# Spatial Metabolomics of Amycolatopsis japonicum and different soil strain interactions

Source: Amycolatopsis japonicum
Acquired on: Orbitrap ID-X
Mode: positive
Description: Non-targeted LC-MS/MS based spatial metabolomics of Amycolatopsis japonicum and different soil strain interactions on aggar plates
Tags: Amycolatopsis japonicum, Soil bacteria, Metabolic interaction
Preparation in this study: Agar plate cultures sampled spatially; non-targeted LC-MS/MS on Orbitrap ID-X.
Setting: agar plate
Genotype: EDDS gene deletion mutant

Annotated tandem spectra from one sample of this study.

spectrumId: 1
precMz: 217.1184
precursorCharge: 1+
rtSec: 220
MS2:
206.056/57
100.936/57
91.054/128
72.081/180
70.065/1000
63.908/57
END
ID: C9H17N2O4+; most likely C9H16N2O4 as [M+H]+. No structure assigned. Class: Carboxylic acids and derivatives.
Ranked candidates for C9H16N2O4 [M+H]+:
- 2,5-Bis(acetylamino)pentanoic acid, CC(=O)NCCCC(NC(C)=O)C(=O)O, p=0.34
- prolylthreonine, CC(O)C(NC(=O)C1CCCN1)C(=O)O, p=0.04
- none of these, p=0.62
Peak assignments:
- 70.065: C4H8N+ (loss of C5H9NO4)
- 72.081: C4H10N+ (loss of C5H7NO4)
- 91.054: C7H7+ (loss of C2H10N2O4)

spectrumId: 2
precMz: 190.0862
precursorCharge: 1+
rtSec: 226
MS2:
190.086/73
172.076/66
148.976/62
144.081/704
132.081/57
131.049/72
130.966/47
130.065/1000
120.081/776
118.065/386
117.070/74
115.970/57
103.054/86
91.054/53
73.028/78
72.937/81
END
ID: C11H12NO2+; most likely C11H11NO2 as [M+H]+. No structure assigned.
Ranked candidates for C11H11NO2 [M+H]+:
- 2-hydroxy-3-(1H-indol-3-yl)propanal, O=CC(O)Cc1c[nH]c2ccccc12, p=0.12
- none of these, p=0.88
Peak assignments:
- 73.028: C3H5O2+ (loss of C8H7N)
- 91.054: C7H7+ (loss of C4H5NO2)
- 103.054: C8H7+ (loss of C3H5NO2)
- 117.070: C9H9+ (loss of C2H3NO2)
- 118.065: C8H8N+ (loss of C3H4O2)
- 120.081: C8H10N+ (loss of C3H2O2)
- 130.065: C9H8N+ (loss of C2H4O2)
- 131.049: C9H7O+ (loss of C2H5NO)
- 132.081: C9H10N+ (loss of C2H2O2)
- 144.081: C10H10N+ (loss of CH2O2)
- 172.076: C11H10NO+ (loss of H2O)
- 190.086: C11H12NO2+ precursor

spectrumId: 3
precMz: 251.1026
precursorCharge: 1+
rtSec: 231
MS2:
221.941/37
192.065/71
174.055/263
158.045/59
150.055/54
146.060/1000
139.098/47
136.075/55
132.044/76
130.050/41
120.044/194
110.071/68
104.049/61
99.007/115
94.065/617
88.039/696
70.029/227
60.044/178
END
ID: C12H14N2O4, [M+H]+, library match (level 2). SMILES CC(=O)NC(CC(=O)c1ccccc1N)C(=O)O A positional isomer or stereoisomer could give the same spectrum.
Peak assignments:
- 60.044: C2H6NO+ (loss of C10H9NO3)
- 70.029: C3H4NO+ (loss of C9H11NO3)
- 88.039: C3H6NO2+ (loss of C9H9NO2)
- 94.065: C6H8N+ (*c1ccccc1N)
- 99.007: C4H3O3+ (loss of C8H12N2O)
- 104.049: C7H6N+ (loss of C5H9NO4)
- 120.044: C7H6NO+ (*C(=O)c1ccccc1N)
- 130.050: C5H8NO3+ (*CC(NC(C)=O)C(=O)O)
- 132.044: C8H6NO+ (loss of C4H9NO3)
- 136.075: C8H10NO+ (*CC(=O)c1ccccc1N)
- 146.060: C9H8NO+ (loss of C3H7NO3)
- 150.055: C8H8NO2+ (loss of C4H7NO2)
- 158.045: C6H8NO4+ (*C(=O)CC(NC(C)=O)C(=O)O)
- 174.055: C10H8NO2+ (loss of C2H7NO2)
- 192.065: C10H10NO3+ (*C(CC(=O)c1ccccc1N)C(=O)O)

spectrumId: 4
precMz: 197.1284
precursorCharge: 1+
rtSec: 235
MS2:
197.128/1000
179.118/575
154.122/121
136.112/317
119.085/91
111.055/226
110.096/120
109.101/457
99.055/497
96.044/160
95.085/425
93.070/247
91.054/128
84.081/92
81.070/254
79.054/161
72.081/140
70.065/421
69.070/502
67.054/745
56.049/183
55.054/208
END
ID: Ion formula C10H17N2O2+; adduct and structure open.
Peak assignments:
- 55.054: C4H7+ (loss of C6H10N2O2)
- 56.049: C3H6N+ (loss of C7H11NO2)
- 67.054: C5H7+ (loss of C5H10N2O2)
- 69.070: C5H9+ (loss of C5H8N2O2)
- 70.065: C4H8N+ (loss of C6H9NO2)
- 72.081: C4H10N+ (loss of C6H7NO2)
- 79.054: C6H7+ (loss of C4H10N2O2)
- 81.070: C6H9+ (loss of C4H8N2O2)
- 84.081: C5H10N+ (loss of C5H7NO2)
- 91.054: C7H7+ (loss of C3H10N2O2)
- 93.070: C7H9+ (loss of C3H8N2O2)
- 95.085: C7H11+ (loss of C3H6N2O2)
- 96.044: C5H6NO+ (loss of C5H11NO)
- 99.055: C4H7N2O+ (loss of C6H10O)
- 109.101: C8H13+ (loss of C2H4N2O2)
- 110.096: C7H12N+ (loss of C3H5NO2)
- 111.055: C5H7N2O+ (loss of C5H10O)
- 119.085: C9H11+ (loss of CH6N2O2)
- 136.112: C9H14N+ (loss of CH3NO2)
- 154.122: C9H16NO+ (loss of HNCO)
- 179.118: C10H15N2O+ (loss of H2O)
- 197.128: C10H17N2O2+ precursor

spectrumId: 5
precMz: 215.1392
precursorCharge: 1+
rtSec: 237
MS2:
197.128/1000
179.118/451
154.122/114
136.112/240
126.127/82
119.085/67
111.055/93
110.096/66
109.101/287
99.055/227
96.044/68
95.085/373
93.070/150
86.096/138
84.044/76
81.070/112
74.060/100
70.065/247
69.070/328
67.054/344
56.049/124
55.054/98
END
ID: Ion formula C10H19N2O3+; adduct and structure open.
Peak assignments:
- 55.054: C4H7+ (loss of C6H12N2O3)
- 56.049: C3H6N+ (loss of C7H13NO3)
- 67.054: C5H7+ (loss of C5H12N2O3)
- 69.070: C5H9+ (loss of C5H10N2O3)
- 70.065: C4H8N+ (loss of C6H11NO3)
- 74.060: C3H8NO+ (loss of C7H11NO2)
- 81.070: C6H9+ (loss of C4H10N2O3)
- 84.044: C4H6NO+ (loss of C6H13NO2)
- 86.096: C5H12N+ (loss of C5H7NO3)
- 93.070: C7H9+ (loss of C3H10N2O3)
- 95.085: C7H11+ (loss of C3H8N2O3)
- 96.044: C5H6NO+ (loss of C5H13NO2)
- 99.055: C4H7N2O+ (loss of C6H12O2)
- 109.101: C8H13+ (loss of C2H6N2O3)
- 110.096: C7H12N+ (loss of C3H7NO3)
- 111.055: C5H7N2O+ (loss of C5H12O2)
- 119.085: C9H11+ (loss of CH8N2O3)
- 126.127: C8H16N+ (loss of C2H3NO3)
- 136.112: C9H14N+ (loss of CH5NO3)
- 154.122: C9H16NO+ (loss of CH3NO2)
- 179.118: C10H15N2O+ (loss of 2 H2O)
- 197.128: C10H17N2O2+ (loss of H2O)

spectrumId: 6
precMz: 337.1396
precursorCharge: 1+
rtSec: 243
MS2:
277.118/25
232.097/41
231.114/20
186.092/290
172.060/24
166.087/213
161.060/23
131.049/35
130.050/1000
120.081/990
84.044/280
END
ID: C16H21N2O6+; most likely C16H20N2O6 as [M+H]+. No structure assigned. Class: Carboxylic acids and derivatives.
Ranked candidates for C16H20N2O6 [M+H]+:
- CC(=O)NC(CCC(=O)NC(Cc1ccccc1)C(=O)O)C(=O)O (in silico), p=0.19
- none of these, p=0.81
Peak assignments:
- 84.044: C4H6NO+
- 120.081: C8H10N+
- 130.050: C5H8NO3+
- 166.087: C9H12NO2+ (loss of C7H9NO4)
- 186.092: C12H12NO+ (loss of C4H9NO5)
- 232.097: C13H14NO3+ (loss of C3H7NO3)

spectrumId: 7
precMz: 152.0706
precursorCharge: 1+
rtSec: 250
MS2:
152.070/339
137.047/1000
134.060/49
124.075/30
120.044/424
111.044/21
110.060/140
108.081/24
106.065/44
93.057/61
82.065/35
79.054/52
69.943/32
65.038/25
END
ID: Ion formula C8H10NO2+; adduct and structure open. Class: Benzene and substituted derivatives.
Peak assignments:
- 79.054: C6H7+ (loss of C2H3NO2)
- 106.065: C7H8N+ (loss of CH2O2)
- 110.060: C6H8NO+ (loss of C2H2O)
- 120.044: C7H6NO+ (loss of CH4O)
- 134.060: C8H8NO+ (loss of H2O)
- 137.047: C7H7NO2+•
- 152.070: C8H10NO2+ precursor

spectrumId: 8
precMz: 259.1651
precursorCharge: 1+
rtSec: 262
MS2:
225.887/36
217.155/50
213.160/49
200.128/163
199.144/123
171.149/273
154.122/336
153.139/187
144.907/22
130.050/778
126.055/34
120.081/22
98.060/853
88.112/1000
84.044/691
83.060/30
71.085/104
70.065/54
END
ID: C12H23N2O4+; most likely C12H22N2O4 as [M+H]+. No structure assigned. Class: Carboxylic acids and derivatives.
Ranked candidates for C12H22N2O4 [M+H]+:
- CCCCCNC(=O)CCC(NC(C)=O)C(=O)O (in silico), p=0.09
- CC(=O)NC(CCC(=O)NCCC(C)C)C(=O)O (in silico), p=0.04
- none of these, p=0.87
Peak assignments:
- 70.065: C4H8N+ (loss of C8H15NO4)
- 71.085: C5H11+ (loss of C7H12N2O4)
- 84.044: C4H6NO+ (loss of C8H17NO3)
- 88.112: C5H14N+ (loss of C7H9NO4)
- 98.060: C5H8NO+ (loss of C7H15NO3)
- 130.050: C5H8NO3+ (loss of C7H15NO)
- 153.139: C9H17N2+ (loss of C3H6O4)
- 154.122: C9H16NO+ (loss of C3H7NO3)
- 171.149: C9H19N2O+ (loss of C3H4O3)
- 199.144: C10H19N2O2+ (loss of C2H4O2)
- 200.128: C10H18NO3+ (loss of C2H5NO)
- 213.160: C11H21N2O2+ (loss of CH2O2)
- 217.155: C10H21N2O3+ (loss of C2H2O)

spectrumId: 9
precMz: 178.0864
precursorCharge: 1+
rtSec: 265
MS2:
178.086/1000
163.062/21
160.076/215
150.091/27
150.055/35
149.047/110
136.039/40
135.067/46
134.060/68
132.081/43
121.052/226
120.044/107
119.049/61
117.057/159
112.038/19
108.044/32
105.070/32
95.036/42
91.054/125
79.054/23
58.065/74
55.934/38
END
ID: Ion formula C10H12NO2+; adduct and structure open.
Peak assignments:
- 58.065: C3H8N+ (loss of C7H4O2)
- 79.054: C6H7+ (loss of C4H5NO2)
- 91.054: C7H7+ (loss of C3H5NO2)
- 95.036: C5H5NO+•
- 105.070: C8H9+ (loss of C2H3NO2)
- 108.044: C6H6NO+ (loss of C4H6O)
- 112.038: C5H6NO2+ (loss of C5H6)
- 117.057: C8H7N+•
- 119.049: C8H7O+ (loss of C2H5NO)
- 120.044: C7H6NO+ (loss of C3H6O)
- 121.052: C7H7NO+•
- 132.081: C9H10N+ (loss of CH2O2)
- 134.060: C8H8NO+ (loss of C2H4O)
- 135.067: C8H9NO+•
- 136.039: C7H6NO2+ (loss of C3H6)
- 149.047: C8H7NO2+•
- 150.055: C8H8NO2+ (loss of C2H4)
- 150.091: C9H12NO+ (loss of CO)
- 160.076: C10H10NO+ (loss of H2O)
- 178.086: C10H12NO2+ precursor

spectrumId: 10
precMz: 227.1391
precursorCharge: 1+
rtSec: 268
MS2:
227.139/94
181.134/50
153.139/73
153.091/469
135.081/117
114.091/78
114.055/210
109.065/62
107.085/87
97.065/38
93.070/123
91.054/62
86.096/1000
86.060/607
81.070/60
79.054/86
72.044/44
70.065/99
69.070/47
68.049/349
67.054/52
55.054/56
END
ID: C11H19N2O3+; most likely C11H18N2O3 as [M+H]+. No structure assigned. Class: Carboxylic acids and derivatives.
Ranked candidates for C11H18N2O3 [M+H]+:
- CC(C)CC1NC(=O)C2C(O)CCN2C1=O, p=0.11
- none of these, p=0.89
Peak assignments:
- 55.054: C4H7+ (loss of C7H12N2O3)
- 67.054: C5H7+ (loss of C6H12N2O3)
- 68.049: C4H6N+ (loss of C7H13NO3)
- 69.070: C5H9+ (loss of C6H10N2O3)
- 70.065: C4H8N+ (loss of C7H11NO3)
- 72.044: C3H6NO+ (loss of C8H13NO2)
- 79.054: C6H7+ (loss of C5H12N2O3)
- 81.070: C6H9+ (loss of C5H10N2O3)
- 86.060: C4H8NO+ (loss of C7H11NO2)
- 86.096: C5H12N+ (loss of C6H7NO3)
- 91.054: C7H7+ (loss of C4H12N2O3)
- 93.070: C7H9+ (loss of C4H10N2O3)
- 107.085: C8H11+ (loss of C3H8N2O3)
- 109.065: C7H9O+ (loss of C4H10N2O2)
- 114.055: C5H8NO2+ (loss of C6H11NO)
- 114.091: C6H12NO+ (loss of C5H7NO2)
- 135.081: C9H11O+ (loss of C2H8N2O2)
- 153.091: C9H13O2+ (loss of C2H6N2O)
- 153.139: C9H17N2+ (loss of C2H2O3)
- 181.134: C10H17N2O+ (loss of CH2O2)
- 227.139: C11H19N2O3+ precursor

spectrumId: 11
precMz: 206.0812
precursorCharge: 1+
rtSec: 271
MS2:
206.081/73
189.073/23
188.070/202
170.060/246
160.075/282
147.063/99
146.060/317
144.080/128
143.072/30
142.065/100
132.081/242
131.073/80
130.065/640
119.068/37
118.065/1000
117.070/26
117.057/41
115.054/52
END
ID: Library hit: Indolelactic acid; C11H11NO3; [M+H]+; O=C(O)C(O)Cc1c[nH]c2ccccc12. Class: Organoheterocyclic compounds > Indoles and derivatives.
Peak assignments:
- 115.054: C9H7+ (loss of C2H5NO3)
- 118.065: C8H8N+ (*c1c[nH]c2ccccc12)
- 130.065: C9H8N+ indolylmethyl (quinolinium)
- 132.081: C9H10N+ (*Cc1c[nH]c2ccccc12)
- 142.065: C10H8N+ (loss of CH2O2 + H2O)
- 144.080: C10H10N+ (loss of CH2O3)
- 146.060: C9H8NO+ (loss of C2H4O2)
- 160.075: C10H10NO+ (loss of CH2O2)
- 170.060: C11H8NO+ (loss of 2 H2O)
- 188.070: C11H10NO2+ (loss of H2O)
- 206.081: C11H12NO3+ precursor

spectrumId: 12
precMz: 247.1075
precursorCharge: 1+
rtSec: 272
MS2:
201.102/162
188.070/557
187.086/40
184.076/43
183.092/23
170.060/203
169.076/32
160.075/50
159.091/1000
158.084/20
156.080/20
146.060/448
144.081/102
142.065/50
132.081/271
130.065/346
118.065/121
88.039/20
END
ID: C13H14N2O3, seen as [M+H]+. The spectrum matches N-Acetyltryptophan, CC(=O)NC(Cc1c[nH]c2ccccc12)C(=O)O (MSI level 2). (Organic acids and derivatives / Carboxylic acids and derivatives).
Peak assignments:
- 88.039: C3H6NO2+ (loss of C10H9NO)
- 118.065: C8H8N+ (*c1c[nH]c2ccccc12)
- 130.065: C9H8N+ indolylmethyl (quinolinium)
- 132.081: C9H10N+ (*Cc1c[nH]c2ccccc12)
- 142.065: C10H8N+ (loss of C3H7NO3)
- 144.081: C10H10N+ (loss of C3H5NO3)
- 146.060: C9H8NO+ (loss of C4H7NO2)
- 156.080: C11H10N+ (loss of C2H5NO3)
- 159.091: C10H11N2+ tryptophan immonium
- 160.075: C10H10NO+ (loss of C3H5NO2)
- 169.076: C11H9N2+ (loss of C2H6O3)
- 170.060: C11H8NO+ (loss of C2H7NO2)
- 183.092: C12H11N2+ (loss of CH2O2 + H2O)
- 184.076: C12H10NO+ (loss of CH5NO2)
- 187.086: C11H11N2O+ (loss of C2H4O2)
- 188.070: C11H10NO2+ (*C(Cc1c[nH]c2ccccc12)C(=O)O)
- 201.102: C12H13N2O+ (loss of CH2O2)
